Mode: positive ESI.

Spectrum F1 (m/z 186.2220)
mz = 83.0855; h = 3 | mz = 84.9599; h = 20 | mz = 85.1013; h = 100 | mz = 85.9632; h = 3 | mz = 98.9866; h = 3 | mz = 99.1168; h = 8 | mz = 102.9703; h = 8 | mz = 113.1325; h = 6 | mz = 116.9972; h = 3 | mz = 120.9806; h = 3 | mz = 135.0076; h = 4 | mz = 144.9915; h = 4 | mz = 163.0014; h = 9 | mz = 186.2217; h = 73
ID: Composition C12H28N+; not identified further. Class: Organonitrogen compounds. RT = 203 s.
Peak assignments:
  186.2217 C12H28N+ precursor
  113.1325 C8H17+ (loss of C4H11N)
  99.1168 C7H15+ (loss of C5H13N)
  85.1013 C6H13+

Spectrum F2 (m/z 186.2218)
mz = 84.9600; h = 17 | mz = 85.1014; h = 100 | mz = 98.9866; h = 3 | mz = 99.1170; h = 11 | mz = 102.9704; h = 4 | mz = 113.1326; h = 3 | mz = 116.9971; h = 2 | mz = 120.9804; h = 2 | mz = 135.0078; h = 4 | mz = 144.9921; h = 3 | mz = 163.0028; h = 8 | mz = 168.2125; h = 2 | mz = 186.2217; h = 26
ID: Composition C12H28N+; not identified further. Class: Organonitrogen compounds. RT = 213 s.
Peak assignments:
  186.2217 C12H28N+ precursor
  99.1170 C7H15+ (loss of C5H13N)
  85.1014 C6H13+

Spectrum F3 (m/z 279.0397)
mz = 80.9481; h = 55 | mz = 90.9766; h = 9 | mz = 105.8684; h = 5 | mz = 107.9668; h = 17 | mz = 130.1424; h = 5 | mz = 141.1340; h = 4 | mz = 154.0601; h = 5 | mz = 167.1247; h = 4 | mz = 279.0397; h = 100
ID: No annotation. RT = 213 s

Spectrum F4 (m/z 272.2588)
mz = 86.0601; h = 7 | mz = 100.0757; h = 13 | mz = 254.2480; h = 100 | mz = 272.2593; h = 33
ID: Likely formula C16H33NO2 ([M+H]+, ion C16H34NO2+). RT = 248 s.
Peak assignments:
  272.2593 C16H34NO2+ precursor
  254.2480 C16H32NO+ (loss of H2O)
  100.0757 C5H10NO+
  86.0601 C4H8NO+
Possible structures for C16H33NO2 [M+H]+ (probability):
  0.11 CCCCCCCCCCCCN1CCOC(O)C1 (in silico)
  0.89 other

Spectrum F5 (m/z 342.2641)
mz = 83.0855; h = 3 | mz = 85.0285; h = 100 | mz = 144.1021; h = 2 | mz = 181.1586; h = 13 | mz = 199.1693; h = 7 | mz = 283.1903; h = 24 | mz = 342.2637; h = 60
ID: Level 3: CAR 12:1 | C19H35NO4 | [M+H]+. RT = 251 s.
Peak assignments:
  342.2637 C19H36NO4+ precursor
  283.1903 C16H27O4+ (loss of C3H9N)
  199.1693 C12H23O2+
  181.1586 C12H21O+
  85.0285 C4H5O2+

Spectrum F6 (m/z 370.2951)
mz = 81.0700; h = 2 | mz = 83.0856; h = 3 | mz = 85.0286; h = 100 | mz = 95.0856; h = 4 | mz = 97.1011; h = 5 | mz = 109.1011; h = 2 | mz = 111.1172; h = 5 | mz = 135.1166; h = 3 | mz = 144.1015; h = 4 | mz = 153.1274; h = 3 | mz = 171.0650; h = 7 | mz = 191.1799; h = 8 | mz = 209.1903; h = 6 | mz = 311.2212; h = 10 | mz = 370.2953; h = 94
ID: CAR 14:1, C21H39NO4, [M+H]+; acylcarnitine by its class-specific fragments. RT = 258 s.
Peak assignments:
  370.2953 C21H40NO4+ precursor
  311.2212 C18H31O4+ (loss of C3H9N)
  209.1903 C14H25O+
  191.1799 C14H23+
  171.0650 C8H11O4+
  144.1015 C7H14NO2+
  111.1172 C8H15+
  97.1011 C7H13+
  95.0856 C7H11+
  85.0286 C4H5O2+

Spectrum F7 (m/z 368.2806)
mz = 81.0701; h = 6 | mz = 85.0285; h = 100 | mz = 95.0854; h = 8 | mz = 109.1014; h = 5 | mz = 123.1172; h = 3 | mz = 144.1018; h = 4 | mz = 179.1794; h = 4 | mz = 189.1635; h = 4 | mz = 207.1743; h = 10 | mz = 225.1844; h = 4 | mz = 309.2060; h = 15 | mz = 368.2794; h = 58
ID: [M+H]+ of CAR 14:2, C21H37NO4 (rule-based lipid annotation). RT = 261 s.
Peak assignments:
  368.2794 C21H38NO4+ precursor
  309.2060 C18H29O4+ (loss of C3H9N)
  225.1844 C14H25O2+
  207.1743 C14H23O+
  189.1635 C14H21+
  179.1794 C13H23+
  144.1018 C7H14NO2+
  109.1014 C8H13+
  95.0854 C7H11+
  85.0285 C4H5O2+
  81.0701 C6H9+

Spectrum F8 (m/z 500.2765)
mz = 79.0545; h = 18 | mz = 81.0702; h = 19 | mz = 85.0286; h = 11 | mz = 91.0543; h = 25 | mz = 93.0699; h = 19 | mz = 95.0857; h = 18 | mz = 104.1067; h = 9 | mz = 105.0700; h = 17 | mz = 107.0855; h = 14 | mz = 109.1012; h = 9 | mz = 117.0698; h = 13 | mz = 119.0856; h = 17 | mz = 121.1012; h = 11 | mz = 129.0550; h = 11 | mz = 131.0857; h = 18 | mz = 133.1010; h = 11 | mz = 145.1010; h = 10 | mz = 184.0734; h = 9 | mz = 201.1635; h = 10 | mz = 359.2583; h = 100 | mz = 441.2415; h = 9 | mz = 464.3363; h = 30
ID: Composition C25H43NO7P+; not identified further. Class: Glycerophospholipids. RT = 268 s.
Peak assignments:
  441.2415 C23H38O6P+ (loss of C2H5NO)
  359.2583 C23H35O3+
  201.1635 C15H21+
  145.1010 C11H13+
  133.1010 C10H13+
  131.0857 C10H11+
  129.0550 C6H9O3+
  121.1012 C9H13+
  119.0856 C9H11+
  117.0698 C9H9+
  109.1012 C8H13+
  107.0855 C8H11+
  105.0700 C8H9+
  104.1067 C5H14NO+
  95.0857 C7H11+
  93.0699 C7H9+
  91.0543 C7H7+
  85.0286 C4H5O2+
  81.0702 C6H9+
  79.0545 C6H7+

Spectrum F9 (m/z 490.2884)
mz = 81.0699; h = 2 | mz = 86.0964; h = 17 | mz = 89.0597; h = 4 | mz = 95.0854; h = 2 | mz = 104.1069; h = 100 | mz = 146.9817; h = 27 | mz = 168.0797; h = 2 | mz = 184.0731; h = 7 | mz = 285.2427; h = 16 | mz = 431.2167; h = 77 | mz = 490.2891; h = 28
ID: C22H46NO7P, seen as [M+Na]+: LPC 14:0. Compound class: lysophosphatidylcholine. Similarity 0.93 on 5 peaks. RT = 269 s.
Peak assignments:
  490.2891 C22H46NNaO7P+ precursor
  431.2167 C19H37NaO7P+ (loss of C3H9N)
  285.2427 C17H33O3+
  146.9817 C2H5NaO4P+
  104.1069 C5H14NO+
  86.0964 C5H12N+

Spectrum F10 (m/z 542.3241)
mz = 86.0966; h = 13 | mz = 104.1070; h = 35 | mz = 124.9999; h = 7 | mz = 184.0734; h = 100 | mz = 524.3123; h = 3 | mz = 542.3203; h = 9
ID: [M+H]+ of LPC 20:5, C28H48NO7P (rule-based lipid annotation). RT = 273 s.
Peak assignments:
  542.3203 C28H49NO7P+ precursor
  124.9999 C2H6O4P+
  104.1070 C5H14NO+
  86.0966 C5H12N+

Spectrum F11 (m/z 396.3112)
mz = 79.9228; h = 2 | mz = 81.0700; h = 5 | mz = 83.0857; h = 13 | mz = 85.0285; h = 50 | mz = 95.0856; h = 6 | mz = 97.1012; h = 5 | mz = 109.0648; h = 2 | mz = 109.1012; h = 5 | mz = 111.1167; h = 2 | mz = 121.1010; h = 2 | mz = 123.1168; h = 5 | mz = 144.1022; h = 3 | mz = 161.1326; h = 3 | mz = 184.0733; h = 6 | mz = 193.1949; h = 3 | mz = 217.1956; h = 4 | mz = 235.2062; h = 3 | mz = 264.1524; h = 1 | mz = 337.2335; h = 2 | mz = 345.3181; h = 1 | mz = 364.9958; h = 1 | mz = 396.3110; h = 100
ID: Composition C23H42NO4+; not identified further. Class: Fatty Acyls. RT = 274 s.
Peak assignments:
  396.3110 C23H42NO4+ precursor
  235.2062 C16H27O+
  217.1956 C16H25+
  193.1949 C14H25+
  161.1326 C12H17+
  144.1022 C7H14NO2+
  123.1168 C9H15+
  109.1012 C8H13+
  109.0648 C7H9O+
  97.1012 C7H13+
  95.0856 C7H11+
  85.0285 C4H5O2+
  83.0857 C6H11+
  81.0700 C6H9+

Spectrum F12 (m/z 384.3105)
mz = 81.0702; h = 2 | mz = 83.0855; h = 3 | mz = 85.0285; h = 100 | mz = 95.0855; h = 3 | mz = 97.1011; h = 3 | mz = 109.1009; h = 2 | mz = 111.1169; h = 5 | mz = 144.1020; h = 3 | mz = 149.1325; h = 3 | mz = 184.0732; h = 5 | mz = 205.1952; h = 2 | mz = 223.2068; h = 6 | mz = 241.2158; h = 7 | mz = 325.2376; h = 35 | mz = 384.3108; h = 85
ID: Fragments are those of a acylcarnitine. Mass fits CAR 15:1, C22H41NO4, as [M+H]+. RT = 277 s.
Peak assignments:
  384.3108 C22H42NO4+ precursor
  325.2376 C19H33O4+ (loss of C3H9N)
  241.2158 C15H29O2+
  223.2068 C15H27O+
  111.1169 C8H15+
  85.0285 C4H5O2+

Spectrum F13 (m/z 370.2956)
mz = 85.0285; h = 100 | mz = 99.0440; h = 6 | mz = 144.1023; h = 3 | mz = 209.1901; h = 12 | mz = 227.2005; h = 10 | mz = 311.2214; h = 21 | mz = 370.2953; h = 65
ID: CAR 14:1, C21H39NO4, [M+H]+; acylcarnitine by its class-specific fragments. RT = 278 s.
Peak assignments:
  370.2953 C21H40NO4+ precursor
  311.2214 C18H31O4+ (loss of C3H9N)
  227.2005 C14H27O2+
  209.1901 C14H25O+
  99.0440 C5H7O2+
  85.0285 C4H5O2+

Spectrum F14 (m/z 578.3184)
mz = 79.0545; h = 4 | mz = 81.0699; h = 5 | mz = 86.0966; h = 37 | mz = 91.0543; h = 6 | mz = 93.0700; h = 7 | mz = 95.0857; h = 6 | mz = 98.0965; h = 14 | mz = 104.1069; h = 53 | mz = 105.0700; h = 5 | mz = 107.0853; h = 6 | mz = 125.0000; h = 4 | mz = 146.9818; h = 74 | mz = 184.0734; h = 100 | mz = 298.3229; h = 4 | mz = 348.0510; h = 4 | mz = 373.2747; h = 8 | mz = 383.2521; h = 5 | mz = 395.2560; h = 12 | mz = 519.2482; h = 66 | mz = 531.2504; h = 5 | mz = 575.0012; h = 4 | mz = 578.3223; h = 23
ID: Composition C29H50NNaO7P+; not identified further. Class: Glycerophospholipids. RT = 278 s.
Peak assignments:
  578.3223 C29H50NNaO7P+ precursor
  519.2482 C26H41NaO7P+ (loss of C3H9N)
  373.2747 C24H37O3+
  146.9818 C2H5NaO4P+
  107.0853 C8H11+
  105.0700 C8H9+
  104.1069 C5H14NO+
  98.0965 C6H12N+
  95.0857 C7H11+
  93.0700 C7H9+
  91.0543 C7H7+
  86.0966 C5H12N+
  81.0699 C6H9+
  79.0545 C6H7+

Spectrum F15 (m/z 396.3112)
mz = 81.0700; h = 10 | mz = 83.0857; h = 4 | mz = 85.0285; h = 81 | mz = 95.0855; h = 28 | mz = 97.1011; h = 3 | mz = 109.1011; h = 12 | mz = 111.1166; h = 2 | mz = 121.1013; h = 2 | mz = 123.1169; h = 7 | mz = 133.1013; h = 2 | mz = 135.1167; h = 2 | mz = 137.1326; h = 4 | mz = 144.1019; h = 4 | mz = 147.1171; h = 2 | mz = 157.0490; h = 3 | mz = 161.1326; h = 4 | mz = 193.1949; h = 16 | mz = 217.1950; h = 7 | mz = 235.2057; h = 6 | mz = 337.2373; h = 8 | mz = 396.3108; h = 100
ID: Fragments are those of a acylcarnitine. Mass fits CAR 16:2, C23H41NO4, as [M+H]+. RT = 279 s.
Peak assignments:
  396.3108 C23H42NO4+ precursor
  337.2373 C20H33O4+ (loss of C3H9N)
  235.2057 C16H27O+
  217.1950 C16H25+
  193.1949 C14H25+
  161.1326 C12H17+
  144.1019 C7H14NO2+
  137.1326 C10H17+
  123.1169 C9H15+
  109.1011 C8H13+
  95.0855 C7H11+
  85.0285 C4H5O2+
  83.0857 C6H11+
  81.0700 C6H9+

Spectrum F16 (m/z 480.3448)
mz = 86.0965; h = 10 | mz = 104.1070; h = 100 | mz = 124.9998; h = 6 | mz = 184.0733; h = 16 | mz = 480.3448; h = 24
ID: Composition C24H51NO6P+; not identified further. Class: Glycerophospholipids. RT = 280 s.
Peak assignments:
  480.3448 C24H51NO6P+ precursor
  124.9998 C2H6O4P+
  104.1070 C5H14NO+
  86.0965 C5H12N+

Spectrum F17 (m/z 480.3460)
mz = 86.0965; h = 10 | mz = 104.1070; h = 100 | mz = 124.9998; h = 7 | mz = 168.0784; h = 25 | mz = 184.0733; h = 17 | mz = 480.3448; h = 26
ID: Composition C24H51NO6P+; not identified further. Class: Glycerophospholipids. RT = 285 s.
Peak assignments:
  480.3448 C24H51NO6P+ precursor
  168.0784 C5H15NO3P+
  124.9998 C2H6O4P+
  104.1070 C5H14NO+
  86.0965 C5H12N+

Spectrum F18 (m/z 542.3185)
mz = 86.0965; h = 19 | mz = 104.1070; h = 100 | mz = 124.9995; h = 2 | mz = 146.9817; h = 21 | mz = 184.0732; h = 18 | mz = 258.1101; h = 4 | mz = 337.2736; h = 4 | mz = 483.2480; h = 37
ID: Likely formula C26H50NO7P ([M+Na]+, ion C26H50NNaO7P+). Class: Glycerophospholipids. RT = 286 s.
Peak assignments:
  483.2480 C23H41NaO7P+ (loss of C3H9N)
  146.9817 C2H5NaO4P+
  104.1070 C5H14NO+
  86.0965 C5H12N+

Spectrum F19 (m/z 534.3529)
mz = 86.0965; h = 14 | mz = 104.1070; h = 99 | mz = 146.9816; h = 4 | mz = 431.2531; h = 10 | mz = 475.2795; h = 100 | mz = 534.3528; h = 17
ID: Likely formula C25H54NO7P ([M+Na]+, ion C25H54NNaO7P+). Class: Glycerophospholipids. RT = 287 s.
Peak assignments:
  534.3528 C25H54NNaO7P+ precursor
  475.2795 C22H45NaO7P+ (loss of C3H9N)
  431.2531 C20H41NaO6P+
  104.1070 C5H14NO+
  86.0965 C5H12N+
Possible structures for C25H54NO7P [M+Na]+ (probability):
  0.30 1-O-(2-methoxyhexadecyl)-glycerol-3-phosphocholine, CCCCCCCCCCCCCCC(COCC(O)COP(=O)([O-])OCC[N+](C)(C)C)OC
  0.06 CCCCCCCCCCCCCCCC(C)(O)OCC(O)COP(=O)([O-])OCC[N+](C)(C)C
  0.06 CCCCCCCCCCCCCCC(O)COCC(COP(=O)([O-])OCC[N+](C)(C)C)OC
  0.58 other

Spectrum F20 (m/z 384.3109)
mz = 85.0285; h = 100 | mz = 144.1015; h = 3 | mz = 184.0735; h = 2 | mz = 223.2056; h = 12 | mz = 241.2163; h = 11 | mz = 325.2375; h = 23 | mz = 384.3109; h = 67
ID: [M+H]+ of CAR 15:1, C22H41NO4 (rule-based lipid annotation). RT = 288 s.
Peak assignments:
  384.3109 C22H42NO4+ precursor
  325.2375 C19H33O4+ (loss of C3H9N)
  241.2163 C15H29O2+
  223.2056 C15H27O+
  85.0285 C4H5O2+

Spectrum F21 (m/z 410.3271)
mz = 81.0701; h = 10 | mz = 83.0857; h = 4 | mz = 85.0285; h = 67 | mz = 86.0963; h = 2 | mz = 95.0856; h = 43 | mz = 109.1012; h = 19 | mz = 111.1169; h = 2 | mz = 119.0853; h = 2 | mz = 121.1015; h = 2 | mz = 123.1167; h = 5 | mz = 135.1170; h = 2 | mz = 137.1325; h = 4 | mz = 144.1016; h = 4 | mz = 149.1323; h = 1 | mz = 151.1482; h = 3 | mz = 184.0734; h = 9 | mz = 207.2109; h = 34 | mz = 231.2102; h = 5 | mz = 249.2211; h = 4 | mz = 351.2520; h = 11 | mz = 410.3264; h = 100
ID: [M+H]+ of CAR 17:2, C24H43NO4 (rule-based lipid annotation). RT = 290 s.
Peak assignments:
  410.3264 C24H44NO4+ precursor
  351.2520 C21H35O4+ (loss of C3H9N)
  249.2211 C17H29O+
  231.2102 C17H27+
  207.2109 C15H27+
  144.1016 C7H14NO2+
  137.1325 C10H17+
  123.1167 C9H15+
  109.1012 C8H13+
  95.0856 C7H11+
  85.0285 C4H5O2+
  83.0857 C6H11+
  81.0701 C6H9+

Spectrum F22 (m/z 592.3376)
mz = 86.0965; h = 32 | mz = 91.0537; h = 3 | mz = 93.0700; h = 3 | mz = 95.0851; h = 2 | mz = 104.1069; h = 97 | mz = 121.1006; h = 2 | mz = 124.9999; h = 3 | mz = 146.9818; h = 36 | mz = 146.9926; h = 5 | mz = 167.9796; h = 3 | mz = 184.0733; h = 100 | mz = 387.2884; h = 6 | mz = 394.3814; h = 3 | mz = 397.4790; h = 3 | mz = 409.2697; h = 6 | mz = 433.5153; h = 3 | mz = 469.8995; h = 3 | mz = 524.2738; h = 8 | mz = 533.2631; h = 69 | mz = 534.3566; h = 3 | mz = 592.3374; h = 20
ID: Composition C30H52NNaO7P+; not identified further. Class: Glycerophospholipids. RT = 291 s.
Peak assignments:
  592.3374 C30H52NNaO7P+ precursor
  533.2631 C27H43NaO7P+ (loss of C3H9N)
  524.2738 C25H44NNaO7P+ (loss of C5H8)
  146.9818 C2H5NaO4P+
  104.1069 C5H14NO+
  86.0965 C5H12N+

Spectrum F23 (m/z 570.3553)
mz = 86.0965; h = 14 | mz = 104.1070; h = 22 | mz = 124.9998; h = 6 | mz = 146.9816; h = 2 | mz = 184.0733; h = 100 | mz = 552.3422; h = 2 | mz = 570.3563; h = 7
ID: Composition C30H53NO7P+; not identified further. Class: Glycerophospholipids. RT = 292 s.
Peak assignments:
  570.3563 C30H53NO7P+ precursor
  124.9998 C2H6O4P+
  104.1070 C5H14NO+
  86.0965 C5H12N+

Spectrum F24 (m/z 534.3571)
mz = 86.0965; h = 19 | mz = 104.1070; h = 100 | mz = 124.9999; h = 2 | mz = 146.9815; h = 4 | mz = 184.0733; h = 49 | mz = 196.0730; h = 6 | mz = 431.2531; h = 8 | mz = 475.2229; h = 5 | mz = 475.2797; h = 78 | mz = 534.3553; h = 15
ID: Likely formula C25H54NO7P ([M+Na]+, ion C25H54NNaO7P+). Class: Glycerophospholipids. RT = 293 s.
Peak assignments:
  534.3553 C25H54NNaO7P+ precursor
  475.2797 C22H45NaO7P+ (loss of C3H9N)
  431.2531 C20H41NaO6P+
  104.1070 C5H14NO+
  86.0965 C5H12N+
Possible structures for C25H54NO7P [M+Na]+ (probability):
  0.30 1-O-(2-methoxyhexadecyl)-glycerol-3-phosphocholine, CCCCCCCCCCCCCCC(COCC(O)COP(=O)([O-])OCC[N+](C)(C)C)OC
  0.06 CCCCCCCCCCCCCCCC(C)(O)OCC(O)COP(=O)([O-])OCC[N+](C)(C)C
  0.06 CCCCCCCCCCCCCCC(O)COCC(COP(=O)([O-])OCC[N+](C)(C)C)OC
  0.58 other

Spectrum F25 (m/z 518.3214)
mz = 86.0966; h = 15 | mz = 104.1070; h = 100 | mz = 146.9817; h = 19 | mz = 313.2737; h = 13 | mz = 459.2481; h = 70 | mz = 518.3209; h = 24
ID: Lipid LPC 16:0 (C24H50NO7P, [M+Na]+), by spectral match. Branching and the place of the chain on the backbone are not determined. Compound class: lysophosphatidylcholine. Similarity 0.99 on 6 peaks. RT = 293 s.
Peak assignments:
  518.3209 C24H50NNaO7P+ precursor
  459.2481 C21H41NaO7P+ (loss of C3H9N)
  313.2737 C19H37O3+
  146.9817 C2H5NaO4P+
  104.1070 C5H14NO+
  86.0966 C5H12N+

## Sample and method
Sample origin: Tunicata
Instrument: 6545 Q-TOF LC/MS
Preparation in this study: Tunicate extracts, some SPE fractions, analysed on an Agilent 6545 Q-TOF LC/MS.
Method: Agilent 6545 Q-TOF LC/MS
Material: tunicate
Project: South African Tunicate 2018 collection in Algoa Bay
